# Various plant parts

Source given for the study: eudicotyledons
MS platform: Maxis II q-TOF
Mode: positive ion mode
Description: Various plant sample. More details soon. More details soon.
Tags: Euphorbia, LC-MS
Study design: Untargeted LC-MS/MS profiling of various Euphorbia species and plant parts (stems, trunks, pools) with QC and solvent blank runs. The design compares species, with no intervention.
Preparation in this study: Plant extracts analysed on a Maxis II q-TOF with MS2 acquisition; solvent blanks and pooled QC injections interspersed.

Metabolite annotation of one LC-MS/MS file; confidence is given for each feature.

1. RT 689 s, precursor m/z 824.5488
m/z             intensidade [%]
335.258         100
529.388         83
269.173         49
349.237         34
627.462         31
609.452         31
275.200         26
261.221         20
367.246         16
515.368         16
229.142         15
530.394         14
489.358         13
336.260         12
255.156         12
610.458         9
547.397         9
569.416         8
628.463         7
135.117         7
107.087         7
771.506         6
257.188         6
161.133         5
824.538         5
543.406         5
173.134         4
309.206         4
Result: Unassigned.

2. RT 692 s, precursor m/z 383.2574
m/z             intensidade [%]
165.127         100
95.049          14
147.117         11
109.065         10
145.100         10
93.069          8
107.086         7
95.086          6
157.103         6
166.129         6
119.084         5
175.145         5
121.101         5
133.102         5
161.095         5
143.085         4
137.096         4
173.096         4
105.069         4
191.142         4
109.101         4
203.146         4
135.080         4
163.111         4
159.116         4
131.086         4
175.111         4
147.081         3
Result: Ion formula C25H35O3+; adduct and structure open.
Peak formulas, by exact mass: 173.096 C12H13O+ | 165.127 C11H17O+ | 161.095 C11H13O+ | 143.085 C11H11+ | 137.096 C9H13O+ | 109.101 C8H13+ | 109.065 C7H9O+ | 107.086 C8H11+ | 95.086 C7H11+ | 95.049 C6H7O+ | 93.069 C7H9+

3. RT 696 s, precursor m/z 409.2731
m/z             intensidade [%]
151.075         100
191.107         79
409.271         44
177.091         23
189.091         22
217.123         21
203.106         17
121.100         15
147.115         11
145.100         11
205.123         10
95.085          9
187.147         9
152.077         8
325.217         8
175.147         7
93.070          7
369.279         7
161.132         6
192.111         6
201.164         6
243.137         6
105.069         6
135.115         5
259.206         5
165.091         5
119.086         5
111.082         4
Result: Ion formula C27H37O3+; adduct and structure open.
Peak formulas, by exact mass: 409.271 C27H37O3+ (precursor) | 325.217 C22H29O2+ (loss of C5H8O) | 259.206 C18H27O+ | 243.137 C16H19O2+ | 217.123 C14H17O2+ | 205.123 C13H17O2+ | 203.106 C13H15O2+ | 201.164 C15H21+ | 191.107 C12H15O2+ | 189.091 C12H13O2+ | 177.091 C11H13O2+ | 165.091 C10H13O2+ | 151.075 C9H11O2+ | 145.100 C11H13+ | 119.086 C9H11+ | 95.085 C7H11+ | 93.070 C7H9+

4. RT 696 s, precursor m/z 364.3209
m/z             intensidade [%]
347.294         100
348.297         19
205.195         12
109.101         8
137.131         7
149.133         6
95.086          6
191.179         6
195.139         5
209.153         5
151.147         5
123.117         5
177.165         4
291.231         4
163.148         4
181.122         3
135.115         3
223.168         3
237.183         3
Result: Level 4: C23H41NO2 | [M+H]+.
Peak formulas, by exact mass: 347.294 C23H39O2+ (loss of NH3) | 209.153 C13H21O2+ | 205.195 C15H25+ | 195.139 C12H19O2+ | 191.179 C14H23+ | 151.147 C11H19+ | 109.101 C8H13+ | 95.086 C7H11+

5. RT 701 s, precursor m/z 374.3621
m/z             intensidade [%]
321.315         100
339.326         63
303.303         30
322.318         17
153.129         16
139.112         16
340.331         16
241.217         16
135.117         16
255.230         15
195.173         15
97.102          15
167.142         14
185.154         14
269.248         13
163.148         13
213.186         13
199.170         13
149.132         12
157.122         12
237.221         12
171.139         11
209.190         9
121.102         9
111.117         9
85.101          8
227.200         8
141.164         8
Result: C22H48NO3+; most likely C22H44O3 as [M+NH4]+. No structure assigned.
Peak formulas, by exact mass: 339.326 C22H43O2+ (loss of H2O + NH3) | 321.315 C22H41O+ (loss of 2 H2O + NH3) | 199.170 C12H23O2+ | 185.154 C11H21O2+ | 171.139 C10H19O2+ | 167.142 C11H19O+ | 157.122 C9H17O2+ | 141.164 C10H21+ | 139.112 C9H15O+ | 111.117 C8H15+ | 85.101 C6H13+

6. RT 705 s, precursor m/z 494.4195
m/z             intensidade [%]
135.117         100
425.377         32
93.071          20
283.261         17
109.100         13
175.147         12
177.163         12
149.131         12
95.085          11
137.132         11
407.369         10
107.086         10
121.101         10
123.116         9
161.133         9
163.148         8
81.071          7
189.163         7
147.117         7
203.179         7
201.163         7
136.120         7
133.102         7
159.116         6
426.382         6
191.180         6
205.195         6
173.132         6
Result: C30H56NO4+; most likely C30H52O4 as [M+NH4]+. No structure assigned.
Peak formulas, by exact mass: 205.195 C15H25+ | 191.180 C14H23+ | 189.163 C14H21+ | 177.163 C13H21+ | 173.132 C13H17+ | 137.132 C10H17+ | 109.100 C8H13+ | 107.086 C8H11+ | 95.085 C7H11+ | 93.071 C7H9+ | 81.071 C6H9+

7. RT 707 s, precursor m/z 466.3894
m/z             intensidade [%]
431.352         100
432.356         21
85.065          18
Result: Ion formula C28H52NO4+; adduct and structure open.
Ranked candidates for C28H48O4 [M+NH4]+: CC(C)CCCC(C)C1CCC2C(CC(=O)O)C(C3(C)CCC(O)CC3=O)CCC2(C)C1: 0.28 | something else: 0.72
Peak formulas, by exact mass: 431.352 C28H47O3+ (loss of H2O + NH3) | 85.065 C5H9O+

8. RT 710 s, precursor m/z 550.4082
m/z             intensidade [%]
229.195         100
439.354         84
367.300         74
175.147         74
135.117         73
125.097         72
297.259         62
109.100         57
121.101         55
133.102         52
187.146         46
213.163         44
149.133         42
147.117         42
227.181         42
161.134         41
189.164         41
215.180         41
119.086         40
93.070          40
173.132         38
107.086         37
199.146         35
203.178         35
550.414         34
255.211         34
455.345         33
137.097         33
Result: Ion formula C32H56NO6+; adduct and structure open.
Peak formulas, by exact mass: 550.414 C32H56NO6+ (precursor) | 297.259 C22H33+ | 255.211 C19H27+ | 229.195 C17H25+ | 215.180 C16H23+ | 213.163 C16H21+ | 189.164 C14H21+ | 173.132 C13H17+ | 119.086 C9H11+ | 109.100 C8H13+ | 107.086 C8H11+ | 93.070 C7H9+

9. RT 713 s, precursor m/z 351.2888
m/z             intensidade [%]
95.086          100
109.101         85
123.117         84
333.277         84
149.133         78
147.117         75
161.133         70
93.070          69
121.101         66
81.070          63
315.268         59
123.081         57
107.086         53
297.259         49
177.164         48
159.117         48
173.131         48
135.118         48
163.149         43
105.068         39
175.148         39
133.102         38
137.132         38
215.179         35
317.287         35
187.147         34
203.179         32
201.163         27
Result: Level 3: related to the [M+H]+ ion of Lithocholic acid, CC(CCC(=O)O)C1CCC2C3CCC4CC(O)CCC4(C)C3CCC12C, with -C2H2 (-26.0157 Da). Formula C22H38O3, [M+H]+. The link is tentative.
Peak formulas, by exact mass: 315.268 C22H35O+ (loss of 2 H2O) | 297.259 C22H33+ (loss of 3 H2O) | 187.147 C14H19+ | 177.164 C13H21+ | 137.132 C10H17+ | 109.101 C8H13+ | 107.086 C8H11+ | 95.086 C7H11+ | 93.070 C7H9+ | 81.070 C6H9+

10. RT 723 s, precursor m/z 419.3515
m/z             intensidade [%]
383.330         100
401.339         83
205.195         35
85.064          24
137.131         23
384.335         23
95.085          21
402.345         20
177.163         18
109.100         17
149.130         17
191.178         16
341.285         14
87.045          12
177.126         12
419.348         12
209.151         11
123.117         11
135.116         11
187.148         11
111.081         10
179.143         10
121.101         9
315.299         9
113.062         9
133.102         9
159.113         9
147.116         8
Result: C27H47O3+; most likely C27H46O3 as [M+H]+. No structure assigned.
Peak formulas, by exact mass: 419.348 C27H47O3+ (precursor) | 383.330 C27H43O+ (loss of 2 H2O) | 341.285 C24H37O+ (loss of C3H10O2) | 205.195 C15H25+ | 187.148 C14H19+ | 179.143 C12H19O+ | 177.163 C13H21+ | 111.081 C7H11O+ | 95.085 C7H11+ | 87.045 C4H7O2+ | 85.064 C5H9O+

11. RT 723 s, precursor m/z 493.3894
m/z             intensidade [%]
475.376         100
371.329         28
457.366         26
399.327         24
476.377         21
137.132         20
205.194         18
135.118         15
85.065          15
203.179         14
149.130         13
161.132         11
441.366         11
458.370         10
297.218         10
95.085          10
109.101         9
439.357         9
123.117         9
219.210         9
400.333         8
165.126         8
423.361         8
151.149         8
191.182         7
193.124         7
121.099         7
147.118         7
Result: Ion formula C30H53O5+; adduct and structure open.
Peak formulas, by exact mass: 475.376 C30H51O4+ (loss of H2O) | 457.366 C30H49O3+ (loss of 2 H2O) | 439.357 C30H47O2+ (loss of 3 H2O) | 399.327 C27H43O2+ (loss of C3H10O3) | 371.329 C26H43O+ | 205.194 C15H25+ | 165.126 C11H17O+ | 151.149 C11H19+ | 137.132 C10H17+ | 109.101 C8H13+ | 95.085 C7H11+ | 85.065 C5H9O+

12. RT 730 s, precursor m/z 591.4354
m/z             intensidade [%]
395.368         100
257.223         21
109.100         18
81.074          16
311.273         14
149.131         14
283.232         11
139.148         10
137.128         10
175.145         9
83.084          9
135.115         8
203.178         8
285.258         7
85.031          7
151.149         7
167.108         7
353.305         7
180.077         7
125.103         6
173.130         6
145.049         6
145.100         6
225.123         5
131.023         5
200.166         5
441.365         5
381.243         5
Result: Ion formula C34H59N2O6+; adduct and structure open. Another ion of the same compound would help confirm this.
Peak formulas, by exact mass: 395.368 C29H47+ | 353.305 C22H41O3+ | 311.273 C23H35+ | 285.258 C21H33+ | 257.223 C14H29N2O2+ | 225.123 C11H17N2O3+ | 151.149 C11H19+ | 145.100 C11H13+ | 145.049 C6H9O4+ | 139.148 C10H19+ | 109.100 C8H13+

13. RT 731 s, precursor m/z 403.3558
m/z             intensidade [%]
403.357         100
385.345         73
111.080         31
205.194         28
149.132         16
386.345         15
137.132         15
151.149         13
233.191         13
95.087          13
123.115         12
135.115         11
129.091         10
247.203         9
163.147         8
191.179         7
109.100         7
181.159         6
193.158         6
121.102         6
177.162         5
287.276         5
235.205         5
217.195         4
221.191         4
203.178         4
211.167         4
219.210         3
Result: Ion formula C27H47O2+; adduct and structure open.
Peak formulas, by exact mass: 403.357 C27H47O2+ (precursor) | 385.345 C27H45O+ (loss of H2O) | 235.205 C16H27O+ | 233.191 C16H25O+ | 219.210 C16H27+ | 217.195 C16H25+ | 205.194 C15H25+ | 193.158 C13H21O+ | 191.179 C14H23+ | 181.159 C12H21O+ | 151.149 C11H19+ | 137.132 C10H17+ | 129.091 C7H13O2+ | 111.080 C7H11O+ | 109.100 C8H13+

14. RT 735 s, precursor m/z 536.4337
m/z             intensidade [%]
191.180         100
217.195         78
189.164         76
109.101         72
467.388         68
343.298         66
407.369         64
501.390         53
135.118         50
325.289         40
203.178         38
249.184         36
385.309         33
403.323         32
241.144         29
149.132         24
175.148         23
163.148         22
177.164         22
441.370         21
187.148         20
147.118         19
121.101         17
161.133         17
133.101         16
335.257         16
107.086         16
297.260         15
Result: Ion formula C32H58NO5+; adduct and structure open. Likely class: Prenol lipids.
Peak formulas, by exact mass: 403.323 C29H41N+• | 343.298 C24H39O+ | 335.257 C21H35O3+ | 249.184 C16H25O2+ | 241.144 C13H21O4+ | 217.195 C16H25+ | 191.180 C14H23+ | 189.164 C14H21+ | 187.148 C14H19+ | 177.164 C13H21+ | 109.101 C8H13+ | 107.086 C8H11+

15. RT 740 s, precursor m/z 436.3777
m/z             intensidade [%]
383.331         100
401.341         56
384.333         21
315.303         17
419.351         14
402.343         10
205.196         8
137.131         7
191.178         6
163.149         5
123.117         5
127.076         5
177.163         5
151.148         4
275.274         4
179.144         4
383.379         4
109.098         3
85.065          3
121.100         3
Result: C27H50NO3+; most likely C27H46O3 as [M+NH4]+. No structure assigned.
Peak formulas, by exact mass: 419.351 C27H47O3+ (loss of NH3) | 401.341 C27H45O2+ (loss of H2O + NH3) | 383.331 C27H43O+ (loss of 2 H2O + NH3) | 315.303 C23H39+ | 275.274 C20H35+ | 191.178 C14H23+ | 177.163 C13H21+ | 151.148 C11H19+

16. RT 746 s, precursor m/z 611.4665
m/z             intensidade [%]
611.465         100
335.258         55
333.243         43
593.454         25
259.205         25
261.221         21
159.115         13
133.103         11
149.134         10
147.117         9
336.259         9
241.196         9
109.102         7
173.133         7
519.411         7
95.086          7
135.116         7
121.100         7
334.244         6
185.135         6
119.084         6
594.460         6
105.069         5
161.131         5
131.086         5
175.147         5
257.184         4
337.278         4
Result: Ion formula C39H63O5+; adduct and structure open.
Peak formulas, by exact mass: 611.465 C39H63O5+ (precursor) | 593.454 C39H61O4+ (loss of H2O) | 335.258 C21H35O3+ | 333.243 C21H33O3+ | 261.221 C18H29O+ | 259.205 C18H27O+ | 241.196 C18H25+ | 173.133 C13H17+ | 131.086 C10H11+ | 109.102 C8H13+ | 105.069 C8H9+ | 95.086 C7H11+

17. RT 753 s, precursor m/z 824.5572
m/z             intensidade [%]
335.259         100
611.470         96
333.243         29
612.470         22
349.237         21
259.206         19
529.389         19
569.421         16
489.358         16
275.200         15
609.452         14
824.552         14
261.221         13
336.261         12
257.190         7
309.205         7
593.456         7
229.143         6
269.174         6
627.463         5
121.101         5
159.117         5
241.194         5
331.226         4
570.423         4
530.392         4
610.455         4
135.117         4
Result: No confident match or formula.

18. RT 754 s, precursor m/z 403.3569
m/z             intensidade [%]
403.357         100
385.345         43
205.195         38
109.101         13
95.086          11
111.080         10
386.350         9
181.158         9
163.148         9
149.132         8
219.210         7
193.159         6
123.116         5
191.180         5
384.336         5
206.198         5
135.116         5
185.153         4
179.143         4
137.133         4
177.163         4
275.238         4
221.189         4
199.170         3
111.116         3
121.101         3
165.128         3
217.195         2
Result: Ion formula C27H47O2+; adduct and structure open.
Peak formulas, by exact mass: 403.357 C27H47O2+ (precursor) | 385.345 C27H45O+ (loss of H2O) | 275.238 C19H31O+ | 221.189 C15H25O+ | 219.210 C16H27+ | 217.195 C16H25+ | 205.195 C15H25+ | 199.170 C12H23O2+ | 193.159 C13H21O+ | 191.180 C14H23+ | 185.153 C11H21O2+ | 181.158 C12H21O+ | 179.143 C12H19O+ | 177.163 C13H21+ | 165.128 C11H17O+ | 137.133 C10H17+ | 111.116 C8H15+ | 111.080 C7H11O+ | 109.101 C8H13+ | 95.086 C7H11+

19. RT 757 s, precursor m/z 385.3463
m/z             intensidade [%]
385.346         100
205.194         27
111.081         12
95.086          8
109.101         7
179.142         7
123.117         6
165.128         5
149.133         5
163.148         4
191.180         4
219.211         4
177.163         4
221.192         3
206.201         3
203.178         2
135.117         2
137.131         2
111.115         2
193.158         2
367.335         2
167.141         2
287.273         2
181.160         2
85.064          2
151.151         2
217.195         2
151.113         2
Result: Ion formula probably C27H45O+. May be an in-source fragment of 18.
Peak formulas, by exact mass: 385.346 C27H45O+ (precursor) | 367.335 C27H43+ (loss of H2O) | 287.273 C21H35+ (loss of C6H10O) | 219.211 C16H27+ | 217.195 C16H25+ | 205.194 C15H25+ | 193.158 C13H21O+ | 191.180 C14H23+ | 181.160 C12H21O+ | 179.142 C12H19O+ | 165.128 C11H17O+ | 111.081 C7H11O+ | 109.101 C8H13+ | 95.086 C7H11+ | 85.064 C5H9O+

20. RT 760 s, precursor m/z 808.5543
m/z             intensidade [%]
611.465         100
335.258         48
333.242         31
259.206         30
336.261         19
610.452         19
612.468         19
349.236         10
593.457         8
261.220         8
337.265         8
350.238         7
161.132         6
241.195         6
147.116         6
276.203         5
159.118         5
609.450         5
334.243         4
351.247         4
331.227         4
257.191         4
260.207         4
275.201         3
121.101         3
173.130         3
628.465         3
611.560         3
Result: Unknown.

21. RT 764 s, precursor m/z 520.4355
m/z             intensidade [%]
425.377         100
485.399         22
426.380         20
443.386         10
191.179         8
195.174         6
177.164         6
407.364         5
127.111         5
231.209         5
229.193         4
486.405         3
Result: C32H58NO4+; most likely C32H54O4 as [M+NH4]+. No structure assigned.
Peak formulas, by exact mass: 485.399 C32H53O3+ (loss of H2O + NH3) | 425.377 C30H49O+ (loss of C2H9NO3) | 195.174 C13H23O+ | 191.179 C14H23+ | 177.164 C13H21+ | 127.111 C8H15O+

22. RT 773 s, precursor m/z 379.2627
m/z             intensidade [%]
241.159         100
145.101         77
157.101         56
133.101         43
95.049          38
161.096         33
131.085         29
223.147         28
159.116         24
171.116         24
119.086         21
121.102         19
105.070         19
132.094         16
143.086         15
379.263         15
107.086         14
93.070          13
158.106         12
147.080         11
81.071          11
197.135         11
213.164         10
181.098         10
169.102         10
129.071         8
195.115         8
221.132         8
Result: Ion formula C26H35O2+; adduct and structure open. Likely class: Prenol lipids.
Peak formulas, by exact mass: 379.263 C26H35O2+ (precursor) | 241.159 C17H21O+ | 223.147 C17H19+ | 221.132 C17H17+ | 213.164 C16H21+ | 171.116 C13H15+ | 161.096 C11H13O+ | 157.101 C12H13+ | 147.080 C10H11O+ | 145.101 C11H13+ | 143.086 C11H11+ | 132.094 C10H12+• | 131.085 C10H11+ | 129.071 C10H9+ | 119.086 C9H11+ | 107.086 C8H11+ | 105.070 C8H9+ | 95.049 C6H7O+ | 93.070 C7H9+
